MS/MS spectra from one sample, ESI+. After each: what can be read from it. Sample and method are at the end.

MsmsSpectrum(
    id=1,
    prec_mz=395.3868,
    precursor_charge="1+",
    peaks=[(95.0854,44,"C7H11+"),(97.1010,55,"C7H13+"),(109.1010,100,"C8H13+"),(111.1166,60,"C8H15+"),(123.1165,68,"C9H15+"),(125.1322,24,"C9H17+"),(127.1114,16,"C8H15O+"),(137.1321,47,"C10H17+"),(149.1321,20,"C11H17+"),(151.1478,53,"C11H19+"),(165.1634,17,"C12H21+"),(191.1790,22,"C14H23+"),(283.1686,12),(339.2290,23)]
)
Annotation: Likely formula C26H50O2 ([M+H]+, ion C26H51O2+). Elutes at 32.8 min.

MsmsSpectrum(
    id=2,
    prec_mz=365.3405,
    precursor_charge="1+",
    peaks=[(95.0855,45,"C7H11+"),(97.1013,27,"C7H13+"),(109.1012,68,"C8H13+"),(113.0596,100,"C6H9O2+"),(123.0805,34,"C8H11O+"),(123.1167,71,"C9H15+"),(127.0754,35,"C7H11O2+"),(137.0958,34,"C9H13O+"),(137.1324,61,"C10H17+"),(141.0909,28,"C8H13O2+"),(151.1478,48,"C11H19+"),(155.1067,30,"C9H15O2+"),(165.1635,29,"C12H21+"),(365.3401,64,"precursor")]
)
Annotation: Ion formula C24H45O2+; adduct and structure open. Elutes at 38.3 min.

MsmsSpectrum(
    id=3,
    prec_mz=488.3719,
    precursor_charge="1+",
    peaks=[(135.0802,12,"C9H11O+"),(149.0959,21,"C10H13O+"),(163.1479,9,"C12H19+"),(177.0910,11,"C11H13O2+"),(187.1478,8,"C14H19+"),(191.1427,15,"C13H19O+"),(195.1014,8,"C11H15O3+"),(195.1376,12,"C12H19O2+"),(205.1584,43,"C14H21O+"),(215.1427,8,"C15H19O+"),(233.1532,100,"C15H21O2+"),(251.1635,86,"C15H23O3+"),(329.2424,20),(403.2790,8)]
)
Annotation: Likely formula C30H46O4 ([M+NH4]+, ion C30H50NO4+). Elutes at 33.3 min.

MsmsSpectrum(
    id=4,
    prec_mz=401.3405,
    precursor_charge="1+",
    peaks=[(95.0855,12,"C7H11+"),(109.1011,8,"C8H13+"),(175.1114,14,"C12H15O+"),(189.1270,9,"C13H17O+"),(217.1582,8,"C15H21O+"),(229.1584,8,"C16H21O+"),(257.1897,9,"C18H25O+"),(271.2052,10,"C19H27O+"),(325.2884,7,"C24H37+ loss of C3H8O2"),(329.2832,9,"C23H37O+ loss of C4H8O"),(355.3351,9,"C26H43+ loss of CH2O2"),(365.3196,23,"C27H41+ loss of 2 H2O"),(383.3300,100,"C27H43O+ loss of H2O"),(401.3405,63,"precursor")]
)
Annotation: Ion formula C27H45O2+; adduct and structure open. Class: Steroids and steroid derivatives. Elutes at 37.4 min.

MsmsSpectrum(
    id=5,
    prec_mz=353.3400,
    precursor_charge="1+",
    peaks=[(95.0854,18,"C7H11+"),(97.1011,18,"C7H13+"),(109.1010,50,"C8H13+"),(111.1166,21,"C8H15+"),(121.1011,11,"C9H13+"),(123.1166,23,"C9H15+"),(125.0959,17,"C8H13O+"),(137.1323,12,"C10H17+"),(149.1321,28,"C11H17+"),(151.1478,16,"C11H19+"),(191.1791,18,"C14H23+"),(317.3197,12,"C23H41+ loss of 2 H2O"),(336.3261,13),(353.3402,100,"precursor")]
)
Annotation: Likely formula C23H44O2 ([M+H]+, ion C23H45O2+). Elutes at 35.9 min.

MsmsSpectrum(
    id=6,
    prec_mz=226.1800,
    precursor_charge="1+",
    peaks=[(95.0856,8,"C7H11+"),(107.0856,8,"C8H11+"),(131.0855,5,"C10H11+ loss of C3H13NO2"),(149.1324,4,"C11H17+ loss of C2H7NO2"),(163.1481,14,"C12H19+ loss of CH5NO2"),(167.1543,6),(173.1324,31,"C13H17+ loss of 2 H2O + NH3"),(180.1746,11,"C12H22N+ loss of CH2O2"),(181.1587,5,"C12H21O+ loss of CH3NO"),(191.1430,12,"C13H19O+ loss of H2O + NH3"),(198.1852,6,"C12H24NO+ loss of CO"),(208.1695,17,"C13H22NO+ loss of H2O"),(209.1534,21,"C13H21O2+ loss of NH3"),(226.1798,100,"precursor")]
)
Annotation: Ion formula C13H24NO2+; adduct and structure open. Elutes at 30.3 min.

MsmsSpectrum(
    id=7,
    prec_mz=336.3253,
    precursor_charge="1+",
    peaks=[(95.0855,20,"C7H11+"),(97.1012,14,"C7H13+"),(109.1012,18,"C8H13+"),(111.1168,9,"C8H15+"),(114.0913,9,"C6H12NO+"),(121.1012,10,"C9H13+"),(123.1167,14,"C9H15+"),(128.1069,9,"C7H14NO+"),(135.1168,12,"C10H15+"),(137.1324,9,"C10H17+"),(149.1324,9,"C11H17+"),(301.2888,54,"C22H37+ loss of H2O + NH3"),(319.2992,100,"C22H39O+ loss of NH3"),(336.3260,89,"precursor")]
)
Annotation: Ion formula C22H42NO+; adduct and structure open. Elutes at 34.5 min.

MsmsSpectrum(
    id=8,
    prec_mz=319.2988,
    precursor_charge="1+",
    peaks=[(95.0854,17,"C7H11+"),(97.1011,3,"C7H13+"),(109.1010,16,"C8H13+"),(121.1011,5,"C9H13+"),(123.1166,11,"C9H15+"),(135.1166,4,"C10H15+"),(137.1322,7,"C10H17+"),(149.1322,3,"C11H17+"),(151.1478,4,"C11H19+"),(165.1634,3,"C12H21+"),(235.2048,2,"C16H27O+ loss of C6H12"),(263.2361,2,"C18H31O+ loss of C4H8"),(301.2885,12,"C22H37+ loss of H2O"),(319.2988,100,"precursor")]
)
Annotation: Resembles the [M+H-H2O]+ spectrum of FA 18:2 (m/z 263.2369); the precursor differs by +C4H8. (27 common, 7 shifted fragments) That gives C22H39O+. Reads as C4H8 more (longer chain). The scaffold is a hypothesis. Elutes at 34.7 min.

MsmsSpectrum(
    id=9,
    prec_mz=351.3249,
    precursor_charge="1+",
    peaks=[(95.0855,68,"C7H11+"),(97.1012,37,"C7H13+"),(109.1012,89,"C8H13+"),(111.1169,32,"C8H15+"),(113.0597,27,"C6H9O2+"),(123.1167,87,"C9H15+"),(137.1324,100,"C10H17+"),(151.1480,48,"C11H19+"),(165.1272,26,"C11H17O+"),(165.1637,32,"C12H21+"),(179.1794,34,"C13H23+"),(183.1378,64,"C11H19O2+"),(333.3148,53,"C23H41O+ loss of H2O"),(351.3248,55,"precursor")]
)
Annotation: Ion formula C23H43O2+; adduct and structure open. Elutes at 37.2 min.

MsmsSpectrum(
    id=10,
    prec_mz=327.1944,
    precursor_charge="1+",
    peaks=[(98.9841,1),(105.0333,7,"C7H5O+"),(137.0230,15,"C7H5O3+"),(164.9206,1),(215.0698,52,"C13H11O3+"),(249.1478,5,"C15H21O3+ loss of C6H6"),(327.1945,100,"precursor")]
)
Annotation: Ion formula C21H27O3+; adduct and structure open. Elutes at 31.0 min.

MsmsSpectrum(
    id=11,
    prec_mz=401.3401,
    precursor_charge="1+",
    peaks=[(95.0856,21,"C7H11+"),(109.1012,8,"C8H13+"),(123.1167,6,"C9H15+"),(135.1167,5,"C10H15+"),(147.1167,5,"C11H15+"),(157.1010,8,"C12H13+"),(175.1116,26,"C12H15O+"),(177.1273,9,"C12H17O+"),(189.1272,5,"C13H17O+"),(207.2105,6,"C15H27+"),(315.2679,7,"C22H35O+ loss of C5H10O"),(365.3198,13,"C27H41+ loss of 2 H2O"),(383.3301,100,"C27H43O+ loss of H2O"),(401.3408,25,"precursor")]
)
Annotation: Ion formula C27H45O2+; adduct and structure open. Class: Steroids and steroid derivatives. Elutes at 31.0 min.

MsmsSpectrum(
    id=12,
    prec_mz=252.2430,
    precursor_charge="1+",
    peaks=[(96.0808,2),(98.0964,9,"C6H12N+"),(113.1072,2),(126.1276,2),(138.1275,16,"C9H16N+"),(140.1431,100,"C9H18N+"),(153.1384,49,"C9H17N2+ loss of C6H13N"),(155.1540,9,"C9H19N2+ loss of C6H11N"),(180.1744,12,"C12H22N+ loss of C3H8N2"),(195.1471,1),(195.1852,29,"C12H23N2+ loss of C3H7N"),(210.1482,3),(235.2165,2),(252.2437,22,"precursor")]
)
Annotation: Likely formula C15H29N3 ([M+H]+, ion C15H30N3+). Elutes at 32.0 min.

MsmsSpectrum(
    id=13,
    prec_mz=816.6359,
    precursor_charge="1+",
    peaks=[(97.1010,9,"C7H13+"),(111.1165,7,"C8H15+"),(117.0908,14,"C6H13O2+"),(131.0702,6,"C6H11O3+"),(133.0855,100,"C6H13O3+"),(161.1172,2),(175.0971,2),(177.1118,23,"C8H17O4+"),(184.0727,16,"C9H12O4+•"),(378.2588,1),(402.2242,2),(442.7928,2),(447.7921,2),(586.0498,2)]
)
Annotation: Likely formula C42H86O13 ([M+NH4]+, ion C42H90NO13+). Class: Organooxygen compounds. Elutes at 33.4 min.
Chance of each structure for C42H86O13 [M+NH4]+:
  CCCCCCCCCCCCCCCCCCOCCOCCOCCOCCOCCOCCOCCOCCOCCOCCOCCOCCO: 49%
  something else: 51%

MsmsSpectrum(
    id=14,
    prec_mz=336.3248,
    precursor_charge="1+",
    peaks=[(95.0854,61,"C7H11+"),(97.1010,36,"C7H13+"),(109.1009,50,"C8H13+"),(111.1166,20,"C8H15+"),(114.0910,20,"C6H12NO+"),(121.1010,23,"C9H13+"),(123.1165,33,"C9H15+"),(128.1066,20,"C7H14NO+"),(135.1166,28,"C10H15+"),(137.1322,17,"C10H17+"),(149.1322,21,"C11H17+"),(301.2880,66,"C22H37+ loss of H2O + NH3"),(319.2986,100,"C22H39O+ loss of NH3"),(336.3247,98,"precursor")]
)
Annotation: Ion formula C22H42NO+; adduct and structure open. Elutes at 36.0 min.

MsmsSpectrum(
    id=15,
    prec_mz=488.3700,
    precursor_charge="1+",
    peaks=[(109.1009,10,"C8H13+"),(135.0801,28,"C9H11O+"),(135.1165,11,"C10H15+"),(149.1320,12,"C11H17+"),(163.1476,19,"C12H19+"),(177.0905,10,"C11H13O2+"),(187.1479,13,"C14H19+"),(191.1426,22,"C13H19O+"),(195.1375,23,"C12H19O2+"),(205.1583,54,"C14H21O+"),(209.1534,20,"C13H21O2+"),(215.1424,16,"C15H19O+"),(233.1531,100,"C15H21O2+"),(251.1635,73,"C15H23O3+")]
)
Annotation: Likely formula C30H46O4 ([M+NH4]+, ion C30H50NO4+). Elutes at 34.3 min.

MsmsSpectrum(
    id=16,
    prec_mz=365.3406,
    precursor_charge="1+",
    peaks=[(95.0854,45,"C7H11+"),(109.1010,80,"C8H13+"),(113.0595,100,"C6H9O2+"),(123.0803,30,"C8H11O+"),(123.1166,74,"C9H15+"),(127.0751,30,"C7H11O2+"),(137.0959,35,"C9H13O+"),(137.1322,61,"C10H17+"),(151.1478,55,"C11H19+"),(155.1063,42,"C9H15O2+"),(165.1633,29,"C12H21+"),(179.1429,26,"C12H19O+"),(347.3303,26,"C24H43O+ loss of H2O"),(365.3386,36,"precursor")]
)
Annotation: Ion formula C24H45O2+; adduct and structure open. Elutes at 39.3 min.

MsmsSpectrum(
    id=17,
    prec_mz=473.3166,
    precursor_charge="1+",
    peaks=[(103.0755,2),(305.1291,4),(328.3591,1),(356.3895,2),(361.1917,38,"C21H30O3P+"),(417.2541,100,"C25H38O3P+ loss of C4H8"),(473.3169,17,"precursor")]
)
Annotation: Likely formula C29H45O3P ([M+H]+, ion C29H46O3P+). Elutes at 38.6 min.
Chance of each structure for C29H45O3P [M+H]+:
  CC(C)(C)c1ccc(OP(C)(=O)Oc2ccc(C(C)(C)C)cc2C(C)(C)C)c(C(C)(C)C)c1: 30%
  bis(2,4-ditert-butylphenyl) methyl phosphite, COP(Oc1ccc(C(C)(C)C)cc1C(C)(C)C)Oc1ccc(C(C)(C)C)cc1C(C)(C)C: 11%
  Cc1cc(C(C)(C)C)c(OP(O)Oc2ccc(C(C)(C)C)cc2C(C)(C)C)c(C(C)(C)C)c1: 4%
  Cc1cc(C(C)(C)C)cc(C(C)(C)C)c1OP(O)Oc1ccc(C(C)(C)C)cc1C(C)(C)C: 3%
  something else: 52%

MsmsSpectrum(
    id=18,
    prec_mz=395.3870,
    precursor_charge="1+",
    peaks=[(95.0855,45,"C7H11+"),(97.1011,57,"C7H13+"),(109.1011,100,"C8H13+"),(111.1167,59,"C8H15+"),(123.1166,75,"C9H15+"),(125.1324,25,"C9H17+"),(127.1116,15,"C8H15O+"),(137.1323,47,"C10H17+"),(149.1323,23,"C11H17+"),(151.1479,60,"C11H19+"),(165.1635,23,"C12H21+"),(179.1792,11,"C13H23+"),(191.1791,22,"C14H23+"),(193.1949,12,"C14H25+")]
)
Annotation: Likely formula C26H50O2 ([M+H]+, ion C26H51O2+). Elutes at 31.7 min.

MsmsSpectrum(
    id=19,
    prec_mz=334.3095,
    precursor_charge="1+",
    peaks=[(95.0855,12,"C7H11+"),(109.1011,14,"C8H13+"),(121.1010,4,"C9H13+"),(123.1166,13,"C9H15+"),(135.1166,6,"C10H15+"),(137.1323,9,"C10H17+"),(149.1322,6,"C11H17+"),(151.1478,4,"C11H19+"),(163.1480,3,"C12H19+"),(184.1695,3,"C11H22NO+"),(289.2883,4,"C21H37+ loss of CH3NO"),(299.2726,11,"C22H35+ loss of H2O + NH3"),(317.2833,72,"C22H37O+ loss of NH3"),(334.3099,100,"precursor")]
)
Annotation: Ion formula C22H40NO+; adduct and structure open. Elutes at 30.1 min.

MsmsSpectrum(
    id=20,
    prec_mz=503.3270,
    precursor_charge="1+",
    peaks=[(121.0285,4),(151.1113,7,"C10H15O+"),(215.0833,5,"C10H16O3P+"),(241.0984,6,"C12H18O3P+"),(291.1138,26,"C16H20O3P+"),(329.1657,4),(335.1402,6,"C18H24O4P+"),(347.1763,100,"C20H28O3P+"),(385.2281,13),(391.2024,90,"C22H32O4P+"),(403.2387,22,"C24H36O3P+"),(441.2910,18),(447.2646,39,"C26H40O4P+ loss of C4H8"),(503.3317,5,"precursor")]
)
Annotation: Likely formula C30H47O4P ([M+H]+, ion C30H48O4P+). Class: Benzene and substituted derivatives. Elutes at 35.9 min.
Chance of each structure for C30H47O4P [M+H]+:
  bis(2,4-ditert-butylphenyl) 2-hydroxyethyl phosphite, CC(C)(C)c1ccc(OP(OCCO)Oc2ccc(C(C)(C)C)cc2C(C)(C)C)c(C(C)(C)C)c1: 24%
  something else: 76%

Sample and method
Organism or sample type: Homo sapiens
Acquired on: LTQ Orbitrap Velos
Time: 0 h
Treatment: icMERS-CoV infection
Method: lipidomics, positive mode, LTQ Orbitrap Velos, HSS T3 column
Material: primary human airway epithelial cells
Extract: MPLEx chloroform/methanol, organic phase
Title: Primary human airway epithelial cells lipidome response to an icMERS coronavirus
Tags: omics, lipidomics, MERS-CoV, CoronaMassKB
